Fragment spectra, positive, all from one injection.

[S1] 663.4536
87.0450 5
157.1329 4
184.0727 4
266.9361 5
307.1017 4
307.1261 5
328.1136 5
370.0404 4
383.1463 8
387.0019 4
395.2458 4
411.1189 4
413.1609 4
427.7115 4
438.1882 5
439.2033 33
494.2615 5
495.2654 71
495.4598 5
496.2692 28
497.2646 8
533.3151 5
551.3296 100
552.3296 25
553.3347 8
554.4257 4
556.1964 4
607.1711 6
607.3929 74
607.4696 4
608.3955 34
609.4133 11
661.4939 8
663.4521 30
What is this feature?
C42H63O4P, [M+H]+: Tris(2,4-di-tert-butylphenyl)phosphate or an isomer (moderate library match). CC(C)(C)c1ccc(OP(=O)(Oc2ccc(C(C)(C)C)cc2C(C)(C)C)Oc2ccc(C(C)(C)C)cc2C(C)(C)C)c(C(C)(C)C)c1. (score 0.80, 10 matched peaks). RT = 580 s.
Peak assignments: 439.2033: C26H32O4P+; 495.2654: C30H40O4P+; 551.3296: C34H48O4P+; 607.3929: C38H56O4P+; 663.4521: C42H64O4P+ (precursor)

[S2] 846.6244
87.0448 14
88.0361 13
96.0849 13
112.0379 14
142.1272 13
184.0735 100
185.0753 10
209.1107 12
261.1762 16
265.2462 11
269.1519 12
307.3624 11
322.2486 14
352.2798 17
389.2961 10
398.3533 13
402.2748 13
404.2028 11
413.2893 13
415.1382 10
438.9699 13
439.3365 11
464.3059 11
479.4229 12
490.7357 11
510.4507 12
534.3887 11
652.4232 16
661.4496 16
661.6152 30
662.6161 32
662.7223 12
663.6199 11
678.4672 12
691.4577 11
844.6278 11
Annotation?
Lipid: PS 40:1 (C46H88NO10P, [M+H]+). RT = 562 s.
Peak assignments: 87.0448: C4H7O2+; 269.1519: C11H26O5P+; 322.2486: C16H37NO3P+; 402.2748: C21H41NO4P+; 413.2893: C23H41O6+; 439.3365: C33H43+; 479.4229: C27H60O4P+; 510.4507: C31H60NO4+; 534.3887: C28H57NO6P+; 661.6152: C43H81O4+; 678.4672: C35H69NO9P+; 691.4577: C36H68O10P+

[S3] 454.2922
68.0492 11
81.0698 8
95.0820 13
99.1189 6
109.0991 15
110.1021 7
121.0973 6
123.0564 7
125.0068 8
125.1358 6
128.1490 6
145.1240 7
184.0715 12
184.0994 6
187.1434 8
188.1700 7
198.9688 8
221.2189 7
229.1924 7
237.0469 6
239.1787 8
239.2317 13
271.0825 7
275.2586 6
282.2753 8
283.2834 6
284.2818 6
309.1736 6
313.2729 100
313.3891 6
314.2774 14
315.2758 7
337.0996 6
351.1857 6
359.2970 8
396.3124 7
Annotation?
The ion is C21H45NO7P+. Confidence 0.99. RT = 398 s.
Peak assignments: 68.0492: C4H6N+; 81.0698: C6H9+; 239.1787: C18H23+; 275.2586: C16H35O3+; 313.2729: C19H37O3+

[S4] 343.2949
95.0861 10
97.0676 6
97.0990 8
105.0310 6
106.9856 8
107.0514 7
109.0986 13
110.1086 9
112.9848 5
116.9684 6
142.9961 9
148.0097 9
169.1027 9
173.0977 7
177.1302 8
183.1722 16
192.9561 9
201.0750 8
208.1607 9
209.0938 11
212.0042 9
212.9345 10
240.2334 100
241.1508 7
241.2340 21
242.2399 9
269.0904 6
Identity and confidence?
The ion is C19H39N2O3+. Confidence 1.00. RT = 330 s.
Peak assignments: 95.0861: C7H11+; 240.2334: C15H30NO+

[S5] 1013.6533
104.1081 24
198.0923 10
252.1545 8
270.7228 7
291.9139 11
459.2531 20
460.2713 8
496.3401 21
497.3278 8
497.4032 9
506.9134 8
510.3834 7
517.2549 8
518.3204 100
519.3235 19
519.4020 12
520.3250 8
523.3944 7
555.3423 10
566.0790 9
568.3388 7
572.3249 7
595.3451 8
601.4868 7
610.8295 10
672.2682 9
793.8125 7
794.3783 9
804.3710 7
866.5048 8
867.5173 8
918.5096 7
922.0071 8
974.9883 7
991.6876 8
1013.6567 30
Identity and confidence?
The ion is C48H100N2NaO14P2+. Another ion of the same compound would help confirm this. Confidence 0.95. RT = 409 s.
Peak assignments: 198.0923: C13H12NO+; 568.3388: C23H56NO10P2+; 867.5173: C41H82NaO13P2+; 1013.6567: C48H100N2NaO14P2+ (precursor)

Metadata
Organism or sample type: Mus musculus
MS platform: maXis
Run details: genotype: specific pathogen free; extract: ethanol-water (9:1); sex: female; health: healthy; method: extraction ethanol-water (9:1); C18 positive ESI
Project: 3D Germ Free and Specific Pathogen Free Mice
Keywords: mouse
Accession: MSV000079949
